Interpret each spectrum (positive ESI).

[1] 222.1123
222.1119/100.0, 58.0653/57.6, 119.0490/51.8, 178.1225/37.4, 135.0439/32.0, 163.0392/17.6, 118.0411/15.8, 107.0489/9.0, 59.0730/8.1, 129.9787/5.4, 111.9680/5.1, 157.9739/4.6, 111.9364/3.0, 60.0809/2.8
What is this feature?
The ion is C12H16NO3+. tR 328 s.
Peak formulas, by exact mass: 58.0653: C3H8N+; 60.0809: C3H10N+; 107.0489: C7H7O+; 118.0411: C8H6O+•; 119.0490: C8H7O+; 135.0439: C8H7O2+ (C4H9NO lost); 163.0392: C9H7O3+ (C3H9N lost); 178.1225: C11H16NO+ (CO2 lost); 222.1119: C12H16NO3+ (precursor)

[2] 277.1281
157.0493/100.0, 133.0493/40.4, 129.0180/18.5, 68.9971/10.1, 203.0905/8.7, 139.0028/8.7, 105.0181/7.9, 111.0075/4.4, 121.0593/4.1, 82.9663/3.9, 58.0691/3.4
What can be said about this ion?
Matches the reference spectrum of Triethyl citrate. Formula C12H20O7, ion [M+H]+, structure CCOC(=O)CC(O)(CC(=O)OCC)C(=O)OCC. Class: Organic acids and derivatives > Carboxylic acids and derivatives. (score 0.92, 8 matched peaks). tR 326 s.
Peak formulas, by exact mass: 68.9971: C3HO2+; 105.0181: C3H5O4+; 111.0075: C5H3O3+; 129.0180: C5H5O4+; 133.0493: C5H9O4+; 157.0493: C7H9O4+; 203.0905: C9H15O5+ (C3H6O2 lost)

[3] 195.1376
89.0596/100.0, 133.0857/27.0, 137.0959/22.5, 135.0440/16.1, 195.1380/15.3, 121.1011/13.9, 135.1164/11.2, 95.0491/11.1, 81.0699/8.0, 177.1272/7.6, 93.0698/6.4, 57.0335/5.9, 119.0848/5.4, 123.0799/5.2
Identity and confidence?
Likely formula C12H18O2 ([M+H]+, ion C12H19O2+). tR 325 s.
Chance of each structure for C12H18O2 [M+H]+: 16% C=C(C)C1CC=C(C)C(OC(C)=O)C1; 84% something else
Peak formulas, by exact mass: 57.0335: C3H5O+; 81.0699: C6H9+; 93.0698: C7H9+; 95.0491: C6H7O+; 119.0848: C9H11+ (C3H8O2 lost); 121.1011: C9H13+ (C3H6O2 lost); 123.0799: C8H11O+ (C4H8O lost); 135.1164: C10H15+ (C2H4O2 lost); 137.0959: C9H13O+ (C3H6O lost); 177.1272: C12H17O+ (H2O lost); 195.1380: C12H19O2+ (precursor)

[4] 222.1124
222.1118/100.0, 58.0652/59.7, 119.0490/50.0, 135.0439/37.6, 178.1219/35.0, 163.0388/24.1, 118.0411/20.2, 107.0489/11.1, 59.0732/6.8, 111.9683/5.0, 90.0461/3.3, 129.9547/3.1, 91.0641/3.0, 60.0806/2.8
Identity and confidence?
The ion is C12H16NO3+. tR 324 s.
Peak formulas, by exact mass: 58.0652: C3H8N+; 60.0806: C3H10N+; 107.0489: C7H7O+; 118.0411: C8H6O+•; 119.0490: C8H7O+; 135.0439: C8H7O2+ (C4H9NO lost); 163.0388: C9H7O3+ (C3H9N lost); 178.1219: C11H16NO+ (CO2 lost); 222.1118: C12H16NO3+ (precursor)

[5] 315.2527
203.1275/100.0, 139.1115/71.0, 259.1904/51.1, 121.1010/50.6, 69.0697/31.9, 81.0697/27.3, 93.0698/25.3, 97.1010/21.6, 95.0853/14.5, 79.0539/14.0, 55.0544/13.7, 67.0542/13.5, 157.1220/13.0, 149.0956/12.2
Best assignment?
Level 2: Dibutyl sebacate | C18H34O4 | [M+H]+ | CCCCOC(=O)CCCCCCCCC(=O)OCCCC. Compound class: Fatty Acyls. tR 326 s.
Peak formulas, by exact mass: 55.0544: C4H7+; 67.0542: C5H7+; 69.0697: C5H9+; 79.0539: C6H7+; 81.0697: C6H9+; 93.0698: C7H9+; 95.0853: C7H11+; 97.1010: C7H13+; 121.1010: C9H13+; 139.1115: C9H15O+; 149.0956: C10H13O+; 157.1220: C9H17O2+ from *CCCCC(=O)OCCCC; 203.1275: C10H19O4+; 259.1904: C14H27O4+ from *OC(=O)CCCCCCCCC(=O)OCCCC

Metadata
Acquired on: Q Exactive
Study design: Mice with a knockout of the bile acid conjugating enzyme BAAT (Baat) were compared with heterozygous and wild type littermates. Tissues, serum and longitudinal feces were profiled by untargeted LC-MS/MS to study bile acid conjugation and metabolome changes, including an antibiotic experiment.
Sample metadata: run type: blank
Data set: BAAT knockout mouse metabolome
Accession: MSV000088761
